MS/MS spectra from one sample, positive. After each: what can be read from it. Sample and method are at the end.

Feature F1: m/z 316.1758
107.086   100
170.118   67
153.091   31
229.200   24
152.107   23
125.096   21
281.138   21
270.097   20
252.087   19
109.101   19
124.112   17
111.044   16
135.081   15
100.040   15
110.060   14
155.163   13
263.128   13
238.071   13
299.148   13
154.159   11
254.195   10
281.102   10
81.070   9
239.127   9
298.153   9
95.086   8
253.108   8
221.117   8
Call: Ion formula C15H26NO6+; adduct and structure open. tR 298 s.
Peak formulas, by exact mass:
- 281.138 C15H21O5+ loss of H2O + NH3
- 263.128 C15H19O4+ loss of 2 H2O + NH3
- 253.108 C13H17O5+ loss of C2H9NO
- 239.127 C13H19O4+ loss of C2H7NO2
- 221.117 C13H17O3+ loss of C2H9NO3
- 170.118 C9H16NO2+
- 154.159 C10H20N+
- 153.091 C9H13O2+
- 152.107 C9H14NO+
- 135.081 C9H11O+
- 125.096 C8H13O+
- 111.044 C6H7O2+
- 109.101 C8H13+
- 107.086 C8H11+
- 95.086 C7H11+
- 81.070 C6H9+

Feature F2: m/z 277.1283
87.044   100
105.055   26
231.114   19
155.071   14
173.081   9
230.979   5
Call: Likely formula C12H20O7 ([M+H]+, ion C12H21O7+). tR 299 s.
Peak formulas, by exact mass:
- 173.081 C8H13O4+
- 155.071 C8H11O3+
- 105.055 C4H9O3+
- 87.044 C4H7O2+
Chance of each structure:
- 3R-[3R-(3R-Hydroxybutyryloxy)-butyryloxy)buteric acid, CC(O)CC(=O)OC(C)CC(=O)OC(C)CC(=O)O as [M+H]+ (0.43)
- CC(O)CC(=O)OCC(O)C(O)COC(=O)CC(C)O as [M+H-H2O]+ (0.04)
- other (0.53)

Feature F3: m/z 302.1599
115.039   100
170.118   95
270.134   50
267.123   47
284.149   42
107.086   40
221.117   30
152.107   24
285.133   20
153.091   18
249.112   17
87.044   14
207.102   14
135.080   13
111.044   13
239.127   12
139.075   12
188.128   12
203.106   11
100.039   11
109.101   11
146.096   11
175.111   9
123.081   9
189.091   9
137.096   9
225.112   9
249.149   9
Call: Ion formula C14H24NO6+; adduct and structure open. tR 302 s.
Peak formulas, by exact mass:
- 285.133 C14H21O6+ loss of NH3
- 284.149 C14H22NO5+ loss of H2O
- 270.134 C13H20NO5+ loss of CH4O
- 267.123 C14H19O5+ loss of H2O + NH3
- 249.112 C14H17O4+ loss of 2 H2O + NH3
- 239.127 C13H19O4+ loss of CH5NO2
- 225.112 C12H17O4+ loss of C2H7NO2
- 221.117 C13H17O3+ loss of CH7NO3
- 207.102 C12H15O3+ loss of C2H9NO3
- 203.106 C13H15O2+ loss of CH9NO4
- 189.091 C12H13O2+
- 188.128 C9H18NO3+
- 175.111 C12H15O+
- 170.118 C9H16NO2+
- 153.091 C9H13O2+
- 152.107 C9H14NO+
- 146.096 C10H12N+
- 139.075 C8H11O2+
- 137.096 C9H13O+
- 135.080 C9H11O+
- 123.081 C8H11O+
- 115.039 C5H7O3+
- 111.044 C6H7O2+
- 109.101 C8H13+
- 107.086 C8H11+
- 100.039 C4H6NO2+
- 87.044 C4H7O2+

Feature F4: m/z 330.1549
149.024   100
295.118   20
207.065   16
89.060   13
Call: Likely formula C15H20O7 ([M+NH4]+, ion C15H24NO7+). Likely class: Benzene and substituted derivatives. tR 305 s.
Peak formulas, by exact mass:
- 295.118 C15H19O6+ loss of H2O + NH3
- 149.024 C8H5O3+
- 89.060 C4H9O2+

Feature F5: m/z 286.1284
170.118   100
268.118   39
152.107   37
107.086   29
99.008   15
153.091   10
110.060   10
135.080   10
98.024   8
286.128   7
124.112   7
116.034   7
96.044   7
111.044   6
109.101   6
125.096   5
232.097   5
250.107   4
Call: Likely formula C13H19NO6 ([M+H]+, ion C13H20NO6+). tR 309 s.
Peak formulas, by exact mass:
- 286.128 precursor
- 268.118 C13H18NO5+ loss of H2O
- 250.107 C13H16NO4+ loss of 2 H2O
- 232.097 C13H14NO3+ loss of 3 H2O
- 170.118 C9H16NO2+
- 153.091 C9H13O2+
- 152.107 C9H14NO+
- 135.080 C9H11O+
- 125.096 C8H13O+
- 124.112 C8H14N+
- 116.034 C4H6NO3+
- 111.044 C6H7O2+
- 110.060 C6H8NO+
- 109.101 C8H13+
- 107.086 C8H11+
- 99.008 C4H3O3+
- 98.024 C4H4NO2+
- 96.044 C5H6NO+

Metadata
Source given for the study: environmental samples
Instrument: Q Exactive
Study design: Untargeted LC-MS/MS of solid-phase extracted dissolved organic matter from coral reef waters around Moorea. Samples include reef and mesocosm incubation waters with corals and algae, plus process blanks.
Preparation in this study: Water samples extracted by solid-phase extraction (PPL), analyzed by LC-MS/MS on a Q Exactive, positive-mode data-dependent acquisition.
Setting: coral reef, Moorea
Extract: solid-phase extraction (PPL)
Material: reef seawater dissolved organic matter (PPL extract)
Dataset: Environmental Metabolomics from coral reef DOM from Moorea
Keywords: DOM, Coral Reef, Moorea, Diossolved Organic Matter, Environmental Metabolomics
